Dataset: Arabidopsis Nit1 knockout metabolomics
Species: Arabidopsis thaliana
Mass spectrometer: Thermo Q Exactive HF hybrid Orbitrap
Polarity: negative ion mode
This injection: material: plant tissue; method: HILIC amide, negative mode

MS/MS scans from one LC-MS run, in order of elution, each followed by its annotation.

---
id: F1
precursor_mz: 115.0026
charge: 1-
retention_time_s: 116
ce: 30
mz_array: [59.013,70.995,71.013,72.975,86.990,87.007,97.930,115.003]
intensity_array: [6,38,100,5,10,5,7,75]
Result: Ion C4H3O4-, likely [M-H]- of C4H4O4; structure open.
Chance of each structure for C4H4O4 [M-H]-: Fumaric acid, O=C(O)C=CC(=O)O 48%; none of these 52%
Assigned peaks: 59.013: C2H3O2- (C2O2 lost); 71.013: C3H3O2- (CO2 lost); 115.003: C4H3O4- precursor

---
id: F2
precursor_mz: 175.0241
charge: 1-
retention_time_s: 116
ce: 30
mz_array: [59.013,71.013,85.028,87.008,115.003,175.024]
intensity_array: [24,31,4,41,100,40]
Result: Ascorbic acid, C6H8O6, [M-H]-, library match (level 2). SMILES OC1=C(O)C(=O)OC1C(O)CO The spectrum does not separate it from OCC(O)c1oc(O)c(O)c1O.
Assigned peaks: 59.013: C2H3O2- (C4H4O4 lost); 71.013: C3H3O2- (C3H4O4 lost); 85.028: C4H5O2- (C2H2O4 lost); 87.008: C3H3O3- (C3H4O3 lost); 115.003: C4H3O4- (C2H4O2 lost); 175.024: C6H7O6- precursor

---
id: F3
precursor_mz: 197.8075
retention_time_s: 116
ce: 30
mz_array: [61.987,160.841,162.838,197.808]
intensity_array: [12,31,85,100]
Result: Unassigned.

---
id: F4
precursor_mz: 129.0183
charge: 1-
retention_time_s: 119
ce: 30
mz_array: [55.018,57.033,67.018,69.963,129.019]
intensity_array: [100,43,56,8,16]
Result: The ion is C5H5O4-.
Assigned peaks: 55.018: C3H3O- (C2H2O3 lost); 57.033: C3H5O- (C2O3 lost); 67.018: C4H3O- (CH2O3 lost); 129.019: C5H5O4- precursor

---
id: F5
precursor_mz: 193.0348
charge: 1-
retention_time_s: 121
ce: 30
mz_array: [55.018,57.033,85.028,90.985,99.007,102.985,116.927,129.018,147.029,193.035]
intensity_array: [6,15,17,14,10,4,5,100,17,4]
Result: The ion is C6H9O7-.
Assigned peaks: 55.018: C3H3O- (C3H6O6 lost); 57.033: C3H5O- (C3H4O6 lost); 85.028: C4H5O2- (C2H4O5 lost); 99.007: C4H3O3- (C2H6O4 lost); 129.018: C5H5O4- (CH2O2 + H2O lost); 147.029: C5H7O5- (CH2O2 lost); 193.035: C6H9O7- precursor

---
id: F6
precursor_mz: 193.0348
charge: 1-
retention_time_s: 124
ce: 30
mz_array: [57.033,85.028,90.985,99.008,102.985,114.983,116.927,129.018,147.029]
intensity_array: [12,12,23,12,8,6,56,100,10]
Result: The ion is C6H9O7-.
Assigned peaks: 57.033: C3H5O- (C3H4O6 lost); 85.028: C4H5O2- (C2H4O5 lost); 99.008: C4H3O3- (C2H6O4 lost); 129.018: C5H5O4- (CH2O2 + H2O lost); 147.029: C5H7O5- (CH2O2 lost)

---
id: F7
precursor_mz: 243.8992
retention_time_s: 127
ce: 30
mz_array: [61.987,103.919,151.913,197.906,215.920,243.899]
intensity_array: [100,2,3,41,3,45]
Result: Unassigned.

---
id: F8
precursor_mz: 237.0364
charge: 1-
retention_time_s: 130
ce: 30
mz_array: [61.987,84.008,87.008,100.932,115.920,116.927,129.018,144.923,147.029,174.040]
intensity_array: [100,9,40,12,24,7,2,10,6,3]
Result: The ion is C6H9N2O8-.
Assigned peaks: 84.008: C3H2NO2- (C3H7NO6 lost); 87.008: C3H3O3- (C3H6N2O5 lost); 147.029: C5H7O5- (CH2N2O3 lost)

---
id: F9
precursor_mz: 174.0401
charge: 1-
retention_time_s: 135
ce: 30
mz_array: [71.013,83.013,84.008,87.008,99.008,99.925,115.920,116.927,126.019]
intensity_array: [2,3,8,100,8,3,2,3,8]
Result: Best ion formula, uncertain: C6H8NO5-.
Assigned peaks: 84.008: C3H2NO2- (C3H6O3 lost); 87.008: C3H3O3- (C3H5NO2 lost); 99.008: C4H3O3- (C2H5NO2 lost); 126.019: C5H4NO3- (CH4O2 lost)

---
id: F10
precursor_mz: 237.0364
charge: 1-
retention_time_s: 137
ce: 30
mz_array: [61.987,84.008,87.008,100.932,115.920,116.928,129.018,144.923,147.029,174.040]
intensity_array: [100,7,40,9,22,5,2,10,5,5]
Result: The ion is C6H9N2O8-. Likely class: Organooxygen compounds.
Assigned peaks: 84.008: C3H2NO2- (C3H7NO6 lost); 87.008: C3H3O3- (C3H6N2O5 lost); 147.029: C5H7O5- (CH2N2O3 lost)

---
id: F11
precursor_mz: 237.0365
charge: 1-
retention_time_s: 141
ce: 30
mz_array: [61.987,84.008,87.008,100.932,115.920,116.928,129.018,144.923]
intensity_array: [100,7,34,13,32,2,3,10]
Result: The ion is C6H9N2O8-.
Assigned peaks: 84.008: C3H2NO2- (C3H7NO6 lost); 87.008: C3H3O3- (C3H6N2O5 lost)

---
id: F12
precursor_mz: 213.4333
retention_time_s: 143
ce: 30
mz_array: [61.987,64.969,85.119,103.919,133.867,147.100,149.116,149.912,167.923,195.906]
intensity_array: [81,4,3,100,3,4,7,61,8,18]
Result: Unknown.

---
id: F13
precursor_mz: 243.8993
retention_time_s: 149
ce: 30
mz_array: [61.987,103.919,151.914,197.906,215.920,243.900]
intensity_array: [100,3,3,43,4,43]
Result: No confident match or formula.

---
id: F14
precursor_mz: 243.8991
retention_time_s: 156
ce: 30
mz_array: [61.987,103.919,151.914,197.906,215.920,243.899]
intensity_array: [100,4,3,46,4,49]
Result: Unassigned.

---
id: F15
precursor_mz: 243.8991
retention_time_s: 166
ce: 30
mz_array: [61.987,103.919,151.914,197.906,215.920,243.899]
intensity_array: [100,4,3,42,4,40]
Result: No confident match or formula.

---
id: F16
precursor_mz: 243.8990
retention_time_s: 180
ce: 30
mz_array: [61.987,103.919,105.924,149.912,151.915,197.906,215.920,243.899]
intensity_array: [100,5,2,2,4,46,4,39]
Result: Not annotated.

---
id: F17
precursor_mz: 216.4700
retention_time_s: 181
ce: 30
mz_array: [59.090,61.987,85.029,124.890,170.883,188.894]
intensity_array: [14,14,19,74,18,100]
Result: Not annotated.

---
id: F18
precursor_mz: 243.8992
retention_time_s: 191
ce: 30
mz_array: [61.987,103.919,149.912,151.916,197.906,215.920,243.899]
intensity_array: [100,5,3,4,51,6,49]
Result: Unknown.

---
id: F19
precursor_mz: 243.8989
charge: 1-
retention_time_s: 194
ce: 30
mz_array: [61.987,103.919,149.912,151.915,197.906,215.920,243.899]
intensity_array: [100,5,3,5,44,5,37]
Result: Unassigned.

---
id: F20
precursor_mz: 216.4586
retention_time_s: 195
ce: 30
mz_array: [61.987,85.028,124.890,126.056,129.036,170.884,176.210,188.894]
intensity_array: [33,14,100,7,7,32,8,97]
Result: No confident match or formula.

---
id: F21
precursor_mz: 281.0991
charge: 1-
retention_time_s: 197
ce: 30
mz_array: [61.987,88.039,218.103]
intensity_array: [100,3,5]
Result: The ion is C9H17N2O8-.

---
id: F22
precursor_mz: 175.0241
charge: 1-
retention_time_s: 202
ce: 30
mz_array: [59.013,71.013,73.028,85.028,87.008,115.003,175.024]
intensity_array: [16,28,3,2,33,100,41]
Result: [M-H]-, C6H8O6, O=C1OC(C(O)CO)C(O)=C1O, Ascorbic acid [level 2] The spectrum does not separate it from OCC(O)c1oc(O)c(O)c1O.
Assigned peaks: 59.013: C2H3O2- (C4H4O4 lost); 71.013: C3H3O2- (C3H4O4 lost); 73.028: C3H5O2- (C3H2O4 lost); 85.028: C4H5O2- (C2H2O4 lost); 87.008: C3H3O3- (C3H4O3 lost); 115.003: C4H3O4- (C2H4O2 lost); 175.024: C6H7O6- precursor

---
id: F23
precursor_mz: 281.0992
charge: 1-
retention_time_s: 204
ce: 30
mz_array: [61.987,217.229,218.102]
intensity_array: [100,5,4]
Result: The ion is C9H17N2O8-.

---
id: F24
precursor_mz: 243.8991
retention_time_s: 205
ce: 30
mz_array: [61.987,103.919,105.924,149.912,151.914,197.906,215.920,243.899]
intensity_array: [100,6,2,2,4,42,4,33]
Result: Not annotated.

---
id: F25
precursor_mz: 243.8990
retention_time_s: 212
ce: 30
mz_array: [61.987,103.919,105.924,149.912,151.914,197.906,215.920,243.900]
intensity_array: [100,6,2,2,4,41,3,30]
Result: Unassigned.

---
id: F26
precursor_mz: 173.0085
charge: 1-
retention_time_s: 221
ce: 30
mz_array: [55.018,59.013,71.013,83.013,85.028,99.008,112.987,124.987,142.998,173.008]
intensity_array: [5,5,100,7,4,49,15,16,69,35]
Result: Dehydroascorbic acid, C6H6O6, [M-H]-, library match (level 2). SMILES C1(=O)C(=O)C(=O)OC1C(O)CO.
Assigned peaks: 55.018: C3H3O- (C3H2O5 lost); 59.013: C2H3O2- acetate or sugar cross-ring ion; 71.013: C3H3O2- (C3H2O4 lost); 83.013: C4H3O2- (C2H2O4 lost); 85.028: C4H5O2- (C2O4 lost); 99.008: C4H3O3- (C2H2O3 lost); 112.987: C4HO4- (piece *C1OC(=O)C(=O)C1=O); 142.998: C5H3O5- (CH2O lost); 173.008: C6H5O6- precursor

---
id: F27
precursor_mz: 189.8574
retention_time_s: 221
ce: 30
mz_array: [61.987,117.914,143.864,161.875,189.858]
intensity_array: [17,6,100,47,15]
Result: Unassigned.

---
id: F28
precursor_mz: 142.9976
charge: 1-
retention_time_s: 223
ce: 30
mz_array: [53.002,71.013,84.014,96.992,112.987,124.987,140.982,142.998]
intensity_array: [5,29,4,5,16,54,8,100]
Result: The ion is C5H3O5-.
Assigned peaks: 53.002: C3HO- (C2H2O4 lost); 71.013: C3H3O2- (C2O3 lost); 96.992: C4HO3- (CH2O2 lost); 112.987: C4HO4- (CH2O lost); 142.998: C5H3O5- precursor

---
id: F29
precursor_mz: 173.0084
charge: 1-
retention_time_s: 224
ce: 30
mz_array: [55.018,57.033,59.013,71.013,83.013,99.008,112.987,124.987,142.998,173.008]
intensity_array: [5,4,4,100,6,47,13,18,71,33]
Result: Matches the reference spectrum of Dehydroascorbic acid. Formula C6H6O6, ion [M-H]-, structure O=C1OC(C(O)CO)C(=O)C1=O.
Assigned peaks: 55.018: C3H3O- (C3H2O5 lost); 57.033: C3H5O- (C3O5 lost); 59.013: C2H3O2- acetate or sugar cross-ring ion; 71.013: C3H3O2- (C3H2O4 lost); 83.013: C4H3O2- (C2H2O4 lost); 99.008: C4H3O3- (C2H2O3 lost); 112.987: C4HO4- (piece *C1OC(=O)C(=O)C1=O); 142.998: C5H3O5- (CH2O lost); 173.008: C6H5O6- precursor

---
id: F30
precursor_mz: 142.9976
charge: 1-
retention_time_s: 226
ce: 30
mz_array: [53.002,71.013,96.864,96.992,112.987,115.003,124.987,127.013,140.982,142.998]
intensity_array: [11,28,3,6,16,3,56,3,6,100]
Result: The ion is C5H3O5-.
Assigned peaks: 53.002: C3HO- (C2H2O4 lost); 71.013: C3H3O2- (C2O3 lost); 96.992: C4HO3- (CH2O2 lost); 112.987: C4HO4- (CH2O lost); 115.003: C4H3O4- (CO lost); 142.998: C5H3O5- precursor

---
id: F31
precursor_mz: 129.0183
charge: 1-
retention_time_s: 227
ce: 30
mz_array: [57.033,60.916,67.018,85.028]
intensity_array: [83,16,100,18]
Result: The ion is C5H5O4-.
Assigned peaks: 57.033: C3H5O- (C2O3 lost); 67.018: C4H3O- (CH2O3 lost); 85.028: C4H5O2- (CO2 lost)

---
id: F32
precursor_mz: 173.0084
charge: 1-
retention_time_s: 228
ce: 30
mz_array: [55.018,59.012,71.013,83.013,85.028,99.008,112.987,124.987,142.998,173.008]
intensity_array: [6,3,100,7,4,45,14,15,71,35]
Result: [M-H]- of Dehydroascorbic acid (C6H6O6); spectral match. O=C1OC(C(O)CO)C(=O)C1=O Isomers are not excluded.
Assigned peaks: 55.018: C3H3O- (C3H2O5 lost); 59.012: C2H3O2- acetate or sugar cross-ring ion; 71.013: C3H3O2- (C3H2O4 lost); 83.013: C4H3O2- (C2H2O4 lost); 85.028: C4H5O2- (C2O4 lost); 99.008: C4H3O3- (C2H2O3 lost); 112.987: C4HO4- (piece *C1OC(=O)C(=O)C1=O); 142.998: C5H3O5- (CH2O lost); 173.008: C6H5O6- precursor

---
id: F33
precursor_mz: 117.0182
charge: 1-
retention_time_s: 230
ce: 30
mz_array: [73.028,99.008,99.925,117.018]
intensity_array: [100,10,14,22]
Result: The ion is C4H5O4-.
Assigned peaks: 73.028: C3H5O2- (CO2 lost); 99.008: C4H3O3- (H2O lost); 117.018: C4H5O4- precursor

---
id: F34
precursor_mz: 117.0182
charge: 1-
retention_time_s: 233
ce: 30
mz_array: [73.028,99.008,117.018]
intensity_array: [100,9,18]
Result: The ion is C4H5O4-.
Assigned peaks: 73.028: C3H5O2- (CO2 lost); 99.008: C4H3O3- (H2O lost); 117.018: C4H5O4- precursor

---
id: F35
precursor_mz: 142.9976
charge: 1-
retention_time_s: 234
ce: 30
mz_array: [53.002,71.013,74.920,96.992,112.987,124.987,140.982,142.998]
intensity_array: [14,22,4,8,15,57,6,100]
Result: The ion is C5H3O5-.
Assigned peaks: 53.002: C3HO- (C2H2O4 lost); 71.013: C3H3O2- (C2O3 lost); 96.992: C4HO3- (CH2O2 lost); 112.987: C4HO4- (CH2O lost); 142.998: C5H3O5- precursor

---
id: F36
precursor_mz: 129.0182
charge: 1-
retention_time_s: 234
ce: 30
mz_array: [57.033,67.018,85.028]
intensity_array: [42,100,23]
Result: The ion is C5H5O4-.
Assigned peaks: 57.033: C3H5O- (C2O3 lost); 67.018: C4H3O- (CH2O3 lost); 85.028: C4H5O2- (CO2 lost)

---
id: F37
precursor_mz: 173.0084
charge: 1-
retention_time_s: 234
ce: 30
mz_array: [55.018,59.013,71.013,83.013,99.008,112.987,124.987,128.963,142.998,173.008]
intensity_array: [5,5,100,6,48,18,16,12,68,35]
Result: Neutral formula C6H6O6 ([M-H]-); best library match Dehydroascorbic acid, SMILES O=C1OC(C(O)CO)C(=O)C1=O. Regioisomers cannot be ruled out by MS2.
Assigned peaks: 55.018: C3H3O- (C3H2O5 lost); 59.013: C2H3O2- acetate or sugar cross-ring ion; 71.013: C3H3O2- (C3H2O4 lost); 83.013: C4H3O2- (C2H2O4 lost); 99.008: C4H3O3- (C2H2O3 lost); 112.987: C4HO4- (piece *C1OC(=O)C(=O)C1=O); 142.998: C5H3O5- (CH2O lost); 173.008: C6H5O6- precursor

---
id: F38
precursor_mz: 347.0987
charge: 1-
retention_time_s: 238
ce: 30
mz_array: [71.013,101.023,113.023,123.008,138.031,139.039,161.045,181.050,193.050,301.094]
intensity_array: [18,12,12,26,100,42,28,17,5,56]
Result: The ion is C14H19O10-.
Assigned peaks: 71.013: C3H3O2-; 101.023: C4H5O3-; 113.023: C5H5O3-; 138.031: C7H6O3-•; 139.039: C7H7O3-; 161.045: C6H9O5- (C8H10O5 lost); 181.050: C9H9O4- (C5H10O6 lost); 193.050: C10H9O4- (C4H10O6 lost)
